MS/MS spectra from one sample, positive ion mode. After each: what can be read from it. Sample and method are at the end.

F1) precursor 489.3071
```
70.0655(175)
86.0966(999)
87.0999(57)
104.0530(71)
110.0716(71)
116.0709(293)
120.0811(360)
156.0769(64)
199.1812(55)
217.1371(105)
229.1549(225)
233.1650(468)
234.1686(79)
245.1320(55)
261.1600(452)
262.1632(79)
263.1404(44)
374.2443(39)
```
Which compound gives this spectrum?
C26H41N4O5+; most likely C26H40N4O5 as [M+H]+. No structure assigned. Class: Polypeptides. Confidence 0.96. RT 2.9 min.
Possible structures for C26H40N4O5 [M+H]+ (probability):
- CCC(C)C(N)C(=O)NC(Cc1ccccc1)C(=O)NC(C(=O)N1CCCC1C(=O)O)C(C)CC (in silico): 9%
- CCC(C)C(N)C(=O)NC(Cc1ccccc1)C(=O)NC(CC(C)C)C(=O)N1CCCC1C(=O)O (in silico): 3%
- CCC(C)C(NC(=O)C(Cc1ccccc1)NC(=O)C(N)CC(C)C)C(=O)N1CCCC1C(=O)O (in silico): 3%
- none of these: 85%
Annotated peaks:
- 70.0655 C4H8N+
- 86.0966 C5H12N+
- 110.0716 C5H8N3+
- 116.0709 C5H10NO2+
- 120.0811 C8H10N+
- 156.0769 C6H10N3O2+
- 199.1812 C11H23N2O+
- 229.1549 C11H21N2O3+
- 233.1650 C14H21N2O+
- 245.1320 C19H17+
- 261.1600 C15H21N2O2+
- 263.1404 C14H19N2O3+

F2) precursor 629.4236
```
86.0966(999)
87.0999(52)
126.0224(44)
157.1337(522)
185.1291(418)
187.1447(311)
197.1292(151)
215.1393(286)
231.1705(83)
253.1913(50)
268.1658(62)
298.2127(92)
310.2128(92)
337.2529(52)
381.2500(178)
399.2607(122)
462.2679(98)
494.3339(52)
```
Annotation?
C30H57N6O8+; most likely C30H56N6O8 as [M+H]+. No structure assigned. Confidence 0.98. RT 3.0 min.
Annotated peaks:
- 86.0966 C5H12N+
- 157.1337 C8H17N2O+
- 185.1291 C9H17N2O2+
- 187.1447 C9H19N2O2+
- 197.1292 C10H17N2O2+
- 215.1393 C10H19N2O3+
- 231.1705 C11H23N2O3+
- 253.1913 C14H25N2O2+
- 268.1658 C13H22N3O3+
- 298.2127 C15H28N3O3+
- 310.2128 C16H28N3O3+
- 337.2529 C24H33O+
- 399.2607 C19H35N4O5+
- 494.3339 C25H44N5O5+

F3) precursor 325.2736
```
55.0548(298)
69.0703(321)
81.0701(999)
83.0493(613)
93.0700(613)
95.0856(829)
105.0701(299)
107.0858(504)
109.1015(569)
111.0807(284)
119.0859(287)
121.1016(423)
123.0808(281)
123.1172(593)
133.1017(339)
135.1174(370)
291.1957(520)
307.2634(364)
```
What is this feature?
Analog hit: FA 18:1;O2 | [M+H-H2O]+ | delta +28.0313 | +C2H4. That gives C20H37O3+. Probably C2H4 more (chain two carbons longer, or two methyls); the site is not known. The formula is firmer than the structure. RT 3.1 min.
Annotated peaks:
- 55.0548 C4H7+
- 69.0703 C5H9+
- 81.0701 C6H9+
- 83.0493 C5H7O+
- 93.0700 C7H9+
- 95.0856 C7H11+
- 105.0701 C8H9+
- 107.0858 C8H11+
- 109.1015 C8H13+
- 111.0807 C7H11O+
- 119.0859 C9H11+
- 121.1016 C9H13+
- 123.1172 C9H15+
- 133.1017 C10H13+
- 135.1174 C10H15+
- 307.2634 C20H35O2+

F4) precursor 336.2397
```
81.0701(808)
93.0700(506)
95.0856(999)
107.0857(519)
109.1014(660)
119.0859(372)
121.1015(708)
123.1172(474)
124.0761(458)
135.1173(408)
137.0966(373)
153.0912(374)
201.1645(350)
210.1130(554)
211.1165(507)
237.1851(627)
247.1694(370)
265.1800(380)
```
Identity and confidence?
Ion formula C16H34NO6+; adduct and structure open. Class: Fatty Acyls. Confidence 0.92. RT 3.1 min.
Annotated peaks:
- 81.0701 C6H9+
- 93.0700 C7H9+
- 95.0856 C7H11+
- 107.0857 C8H11+
- 109.1014 C8H13+
- 119.0859 C9H11+
- 121.1015 C9H13+
- 123.1172 C9H15+
- 135.1173 C10H15+
- 137.0966 C9H13O+
- 153.0912 C9H13O2+
- 201.1645 C15H21+
- 237.1851 C15H25O2+
- 247.1694 C16H23O2+
- 265.1800 C16H25O3+

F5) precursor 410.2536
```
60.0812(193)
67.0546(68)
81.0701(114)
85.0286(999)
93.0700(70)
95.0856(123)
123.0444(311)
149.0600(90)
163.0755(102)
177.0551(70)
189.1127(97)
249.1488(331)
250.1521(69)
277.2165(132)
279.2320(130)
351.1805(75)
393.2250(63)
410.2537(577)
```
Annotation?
[M+H]+ of CAR 15:4;O2, C22H35NO6 (rule-based lipid annotation). Only the carbons, unsaturation and extra oxygens of the chain are known. RT 3.2 min.
Annotated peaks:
- 60.0812 C3H10N+
- 67.0546 C5H7+
- 81.0701 C6H9+
- 85.0286 C4H5O2+
- 93.0700 C7H9+
- 95.0856 C7H11+
- 123.0444 C7H7O2+
- 149.0600 C9H9O2+
- 163.0755 C10H11O2+
- 177.0551 C10H9O3+
- 189.1127 C9H17O4+
- 249.1488 C15H21O3+
- 277.2165 C18H29O2+
- 279.2320 C18H31O2+
- 351.1805 C19H27O6+
- 410.2537 C22H36NO6+ precursor

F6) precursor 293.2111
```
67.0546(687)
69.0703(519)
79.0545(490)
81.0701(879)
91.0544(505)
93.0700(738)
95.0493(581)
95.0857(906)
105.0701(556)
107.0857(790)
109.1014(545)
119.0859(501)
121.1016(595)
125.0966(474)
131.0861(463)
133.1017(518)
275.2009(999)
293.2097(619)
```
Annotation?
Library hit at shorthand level: FA 18:2;O3 | C18H32O5 | [M+H-2H2O]+. Compound class: fatty acid. RT 3.3 min.
Annotated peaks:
- 67.0546 C5H7+
- 69.0703 C5H9+
- 79.0545 C6H7+
- 81.0701 C6H9+
- 91.0544 C7H7+
- 93.0700 C7H9+
- 95.0493 C6H7O+
- 95.0857 C7H11+
- 105.0701 C8H9+
- 107.0857 C8H11+
- 109.1014 C8H13+
- 119.0859 C9H11+
- 121.1016 C9H13+
- 125.0966 C8H13O+
- 131.0861 C10H11+
- 133.1017 C10H13+
- 275.2009 C18H27O2+
- 293.2097 C18H29O3+ precursor

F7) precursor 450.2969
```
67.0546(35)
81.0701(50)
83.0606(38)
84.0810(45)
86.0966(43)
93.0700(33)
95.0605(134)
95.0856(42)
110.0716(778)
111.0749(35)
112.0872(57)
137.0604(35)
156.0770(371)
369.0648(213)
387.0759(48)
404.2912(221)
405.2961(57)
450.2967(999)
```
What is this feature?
Best ion formula, uncertain: C24H40N3O5+. Confidence 0.53. RT 3.3 min.
Annotated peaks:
- 67.0546 C5H7+
- 81.0701 C6H9+
- 83.0606 C4H7N2+
- 84.0810 C5H10N+
- 86.0966 C5H12N+
- 93.0700 C7H9+
- 95.0605 C5H7N2+
- 95.0856 C7H11+
- 110.0716 C5H8N3+
- 112.0872 C5H10N3+
- 137.0604 C8H9O2+
- 156.0770 C6H10N3O2+
- 404.2912 C23H38N3O3+
- 450.2967 C24H40N3O5+ precursor

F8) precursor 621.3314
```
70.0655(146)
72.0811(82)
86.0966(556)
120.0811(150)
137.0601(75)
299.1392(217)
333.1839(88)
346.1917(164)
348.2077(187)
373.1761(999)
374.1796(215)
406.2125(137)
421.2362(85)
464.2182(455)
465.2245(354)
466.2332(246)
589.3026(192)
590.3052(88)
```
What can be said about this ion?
C34H45N4O7+; most likely C34H44N4O7 as [M+H]+. No structure assigned. Class: Tetrapyrroles and derivatives. Confidence 0.92. RT 3.3 min.
Possible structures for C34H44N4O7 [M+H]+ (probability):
- CCC1=C(C)C(Cc2[nH]c(C=C3N=C(C=C4NC(=O)C(C)C4C(C)OC)C(C)=C3CCC(=O)O)c(CCC(=O)O)c2C)NC1=O (in silico): 11%
- none of these: 89%
Annotated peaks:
- 70.0655 C4H8N+
- 72.0811 C4H10N+
- 86.0966 C5H12N+
- 120.0811 C8H10N+
- 137.0601 C8H9O2+
- 299.1392 C17H19N2O3+
- 346.1917 C22H24N3O+
- 348.2077 C22H26N3O+
- 373.1761 C20H25N2O5+
- 406.2125 C24H28N3O3+
- 464.2182 C26H30N3O5+
- 466.2332 C26H32N3O5+
- 589.3026 C33H41N4O6+

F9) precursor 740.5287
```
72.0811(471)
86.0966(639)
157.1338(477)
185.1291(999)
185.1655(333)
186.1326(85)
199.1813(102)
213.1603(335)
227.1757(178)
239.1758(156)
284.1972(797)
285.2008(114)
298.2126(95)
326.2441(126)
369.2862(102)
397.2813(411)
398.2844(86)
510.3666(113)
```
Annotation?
C37H70N7O8+; most likely C37H69N7O8 as [M+H]+. No structure assigned. Confidence 0.99. RT 3.5 min.
Annotated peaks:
- 72.0811 C4H10N+
- 86.0966 C5H12N+
- 157.1338 C8H17N2O+
- 185.1291 C9H17N2O2+
- 185.1655 C10H21N2O+
- 199.1813 C11H23N2O+
- 213.1603 C11H21N2O2+
- 227.1757 C12H23N2O2+
- 239.1758 C13H23N2O2+
- 284.1972 C14H26N3O3+
- 298.2126 C15H28N3O3+
- 326.2441 C17H32N3O3+
- 369.2862 C19H37N4O3+
- 510.3666 C26H48N5O5+

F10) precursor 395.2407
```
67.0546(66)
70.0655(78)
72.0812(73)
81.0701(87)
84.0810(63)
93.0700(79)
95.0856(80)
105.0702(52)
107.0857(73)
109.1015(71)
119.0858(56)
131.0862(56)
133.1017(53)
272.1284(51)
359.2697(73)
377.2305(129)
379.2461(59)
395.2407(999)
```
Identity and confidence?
C18H31N6O4+ fits the precursor and fragments; [M+H]+ of C18H30N6O4. Structure not assigned. RT 3.6 min.
Annotated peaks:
- 67.0546 C5H7+
- 70.0655 C4H8N+
- 72.0812 C4H10N+
- 81.0701 C6H9+
- 84.0810 C5H10N+
- 93.0700 C7H9+
- 95.0856 C7H11+
- 105.0702 C8H9+
- 107.0857 C8H11+
- 109.1015 C8H13+
- 119.0858 C9H11+
- 131.0862 C10H11+
- 133.1017 C10H13+
- 377.2305 C18H29N6O3+
- 395.2407 C18H31N6O4+ precursor

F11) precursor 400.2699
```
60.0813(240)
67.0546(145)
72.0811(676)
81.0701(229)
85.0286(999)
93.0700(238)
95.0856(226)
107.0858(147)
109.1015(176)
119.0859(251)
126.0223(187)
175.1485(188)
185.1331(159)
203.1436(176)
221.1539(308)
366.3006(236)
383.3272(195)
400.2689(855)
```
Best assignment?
acylcarnitine; CAR 14:2;O2; C21H37NO6; [M+H]+. RT 3.6 min.
Annotated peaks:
- 60.0813 C3H10N+
- 67.0546 C5H7+
- 72.0811 C4H10N+
- 81.0701 C6H9+
- 85.0286 C4H5O2+
- 93.0700 C7H9+
- 95.0856 C7H11+
- 107.0858 C8H11+
- 109.1015 C8H13+
- 119.0859 C9H11+
- 175.1485 C13H19+
- 185.1331 C14H17+
- 203.1436 C14H19O+
- 221.1539 C14H21O2+
- 400.2689 C21H38NO6+ precursor

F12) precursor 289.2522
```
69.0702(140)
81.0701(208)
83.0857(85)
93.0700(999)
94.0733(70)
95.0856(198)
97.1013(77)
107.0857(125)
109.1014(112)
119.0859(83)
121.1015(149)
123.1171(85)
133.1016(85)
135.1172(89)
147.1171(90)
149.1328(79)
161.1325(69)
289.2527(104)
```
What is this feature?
Ion formula C20H33O+; adduct and structure open. Class: Prenol lipids. Confidence 1.00. RT 3.8 min.
Annotated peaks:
- 69.0702 C5H9+
- 81.0701 C6H9+
- 83.0857 C6H11+
- 93.0700 C7H9+
- 95.0856 C7H11+
- 97.1013 C7H13+
- 107.0857 C8H11+
- 109.1014 C8H13+
- 119.0859 C9H11+
- 121.1015 C9H13+
- 123.1171 C9H15+
- 133.1016 C10H13+
- 135.1172 C10H15+
- 147.1171 C11H15+
- 149.1328 C11H17+
- 161.1325 C12H17+
- 289.2527 C20H33O+ precursor

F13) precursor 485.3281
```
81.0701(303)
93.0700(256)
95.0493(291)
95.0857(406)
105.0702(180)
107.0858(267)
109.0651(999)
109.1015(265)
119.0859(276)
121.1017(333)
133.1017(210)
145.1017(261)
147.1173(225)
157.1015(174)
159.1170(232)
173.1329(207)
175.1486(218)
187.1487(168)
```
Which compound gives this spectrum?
Best ion formula, uncertain: C30H45O5+. Confidence 0.74. RT 3.9 min.
Annotated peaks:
- 81.0701 C6H9+
- 93.0700 C7H9+
- 95.0493 C6H7O+
- 95.0857 C7H11+
- 105.0702 C8H9+
- 107.0858 C8H11+
- 109.0651 C7H9O+
- 109.1015 C8H13+
- 119.0859 C9H11+
- 121.1017 C9H13+
- 133.1017 C10H13+
- 145.1017 C11H13+
- 147.1173 C11H15+
- 157.1015 C12H13+
- 159.1170 C12H15+
- 173.1329 C13H17+
- 175.1486 C13H19+
- 187.1487 C14H19+

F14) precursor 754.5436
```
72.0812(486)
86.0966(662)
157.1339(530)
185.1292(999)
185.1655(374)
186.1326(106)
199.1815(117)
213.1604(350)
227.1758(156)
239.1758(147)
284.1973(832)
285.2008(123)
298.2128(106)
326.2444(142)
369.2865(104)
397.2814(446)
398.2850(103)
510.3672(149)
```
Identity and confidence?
C38H72N7O8+; most likely C38H71N7O8 as [M+H]+. No structure assigned. Confidence 0.97. RT 4.0 min.
Annotated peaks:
- 72.0812 C4H10N+
- 86.0966 C5H12N+
- 157.1339 C8H17N2O+
- 185.1292 C9H17N2O2+
- 185.1655 C10H21N2O+
- 199.1815 C11H23N2O+
- 213.1604 C11H21N2O2+
- 227.1758 C12H23N2O2+
- 239.1758 C13H23N2O2+
- 284.1973 C14H26N3O3+
- 298.2128 C15H28N3O3+
- 326.2444 C17H32N3O3+
- 369.2865 C19H37N4O3+
- 510.3672 C26H48N5O5+

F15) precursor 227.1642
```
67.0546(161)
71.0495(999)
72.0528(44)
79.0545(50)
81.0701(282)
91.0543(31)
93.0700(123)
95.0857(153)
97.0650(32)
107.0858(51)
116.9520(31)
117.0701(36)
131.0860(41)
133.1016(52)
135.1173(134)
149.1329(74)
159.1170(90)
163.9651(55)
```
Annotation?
Ion formula C13H23O3+; adduct and structure open. Confidence 1.00. RT 4.3 min.
Annotated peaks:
- 67.0546 C5H7+
- 71.0495 C4H7O+
- 79.0545 C6H7+
- 81.0701 C6H9+
- 93.0700 C7H9+
- 95.0857 C7H11+
- 107.0858 C8H11+
- 131.0860 C10H11+
- 133.1016 C10H13+
- 135.1173 C10H15+
- 149.1329 C11H17+
- 159.1170 C12H15+

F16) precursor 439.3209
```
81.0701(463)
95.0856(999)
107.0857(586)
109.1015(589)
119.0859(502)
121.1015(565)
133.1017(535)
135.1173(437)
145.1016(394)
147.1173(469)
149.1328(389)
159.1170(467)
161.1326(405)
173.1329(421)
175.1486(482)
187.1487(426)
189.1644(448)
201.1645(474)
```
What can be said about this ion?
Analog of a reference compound (CC(=CCCC(C)C1CCC2(C)C3=CCC4C(C)(C)C(=O)CCC4(C)C3CCC12C)C(=O)O); mass difference -16.0313, -CH4. Formula C29H42O3, [M+H]+. The formula is firmer than the structure. RT 4.3 min.
Annotated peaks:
- 81.0701 C6H9+
- 95.0856 C7H11+
- 107.0857 C8H11+
- 109.1015 C8H13+
- 119.0859 C9H11+
- 121.1015 C9H13+
- 133.1017 C10H13+
- 135.1173 C10H15+
- 145.1016 C11H13+
- 147.1173 C11H15+
- 149.1328 C11H17+
- 159.1170 C12H15+
- 161.1326 C12H17+
- 173.1329 C13H17+
- 175.1486 C13H19+
- 187.1487 C14H19+
- 189.1644 C14H21+
- 201.1645 C15H21+

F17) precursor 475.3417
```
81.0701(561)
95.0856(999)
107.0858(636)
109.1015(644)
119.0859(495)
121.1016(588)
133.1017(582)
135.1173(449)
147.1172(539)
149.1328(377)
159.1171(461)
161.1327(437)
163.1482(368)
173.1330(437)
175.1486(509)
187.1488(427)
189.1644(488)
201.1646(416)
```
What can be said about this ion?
Ion formula C29H47O5+; adduct and structure open. Confidence 0.98. RT 4.3 min.
Annotated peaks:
- 81.0701 C6H9+
- 95.0856 C7H11+
- 107.0858 C8H11+
- 109.1015 C8H13+
- 119.0859 C9H11+
- 121.1016 C9H13+
- 133.1017 C10H13+
- 135.1173 C10H15+
- 147.1172 C11H15+
- 149.1328 C11H17+
- 159.1171 C12H15+
- 161.1327 C12H17+
- 163.1482 C12H19+
- 173.1330 C13H17+
- 175.1486 C13H19+
- 187.1488 C14H19+
- 189.1644 C14H21+
- 201.1646 C15H21+

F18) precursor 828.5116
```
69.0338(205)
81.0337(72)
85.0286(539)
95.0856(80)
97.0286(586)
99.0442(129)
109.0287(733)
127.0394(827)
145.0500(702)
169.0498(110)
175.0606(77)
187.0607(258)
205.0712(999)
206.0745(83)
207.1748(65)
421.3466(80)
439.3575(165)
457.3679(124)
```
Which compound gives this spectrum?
C43H74NO14+; most likely C43H70O14 as [M+NH4]+. No structure assigned. Class: Prenol lipids. Confidence 0.98. RT 4.3 min.
Annotated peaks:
- 69.0338 C4H5O+
- 81.0337 C5H5O+
- 85.0286 C4H5O2+
- 95.0856 C7H11+
- 97.0286 C5H5O2+
- 99.0442 C5H7O2+
- 109.0287 C6H5O2+
- 127.0394 C6H7O3+
- 145.0500 C6H9O4+
- 169.0498 C8H9O4+
- 175.0606 C7H11O5+
- 187.0607 C8H11O5+
- 205.0712 C8H13O6+
- 207.1748 C14H23O+
- 421.3466 C30H45O+
- 439.3575 C30H47O2+
- 457.3679 C30H49O3+

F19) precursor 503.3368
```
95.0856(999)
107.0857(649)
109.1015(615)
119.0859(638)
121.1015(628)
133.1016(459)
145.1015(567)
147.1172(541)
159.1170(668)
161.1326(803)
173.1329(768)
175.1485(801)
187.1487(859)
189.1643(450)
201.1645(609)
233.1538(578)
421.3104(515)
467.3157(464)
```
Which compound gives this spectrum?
C30H47O6+; most likely C30H46O6 as [M+H]+. No structure assigned. Confidence 0.83. RT 4.4 min.
Annotated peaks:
- 95.0856 C7H11+
- 107.0857 C8H11+
- 109.1015 C8H13+
- 119.0859 C9H11+
- 121.1015 C9H13+
- 133.1016 C10H13+
- 145.1015 C11H13+
- 147.1172 C11H15+
- 159.1170 C12H15+
- 161.1326 C12H17+
- 173.1329 C13H17+
- 175.1485 C13H19+
- 187.1487 C14H19+
- 189.1643 C14H21+
- 201.1645 C15H21+
- 233.1538 C15H21O2+
- 421.3104 C29H41O2+
- 467.3157 C30H43O4+

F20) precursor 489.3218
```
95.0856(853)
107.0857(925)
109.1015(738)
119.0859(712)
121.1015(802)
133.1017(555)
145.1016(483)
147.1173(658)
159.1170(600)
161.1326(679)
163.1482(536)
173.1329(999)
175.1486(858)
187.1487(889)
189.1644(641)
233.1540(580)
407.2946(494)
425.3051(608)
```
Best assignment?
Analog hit: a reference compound | CC1CCC2(C(=O)O)CCC3(C)C(=CCC4C5(C)C(O)C(O)C(O)C(C)(C)C5CCC43C)C2C1(C)O | [M+H]+ | delta -16.0313 | -CH4. So [M+H]+ of C29H44O6. The scaffold is a hypothesis. RT 4.4 min.
Annotated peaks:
- 95.0856 C7H11+
- 107.0857 C8H11+
- 119.0859 C9H11+
- 121.1015 C9H13+
- 133.1017 C10H13+
- 145.1016 C11H13+
- 147.1173 C11H15+
- 159.1170 C12H15+
- 161.1326 C12H17+
- 163.1482 C12H19+
- 173.1329 C13H17+
- 175.1486 C13H19+
- 187.1487 C14H19+
- 189.1644 C14H21+
- 407.2946 C28H39O2+
- 425.3051 C28H41O3+

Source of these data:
Organism or sample type: Mus musculus
Mass spectrometer: Q-Exactive
Material: feces
Project: assorted dataset
Repository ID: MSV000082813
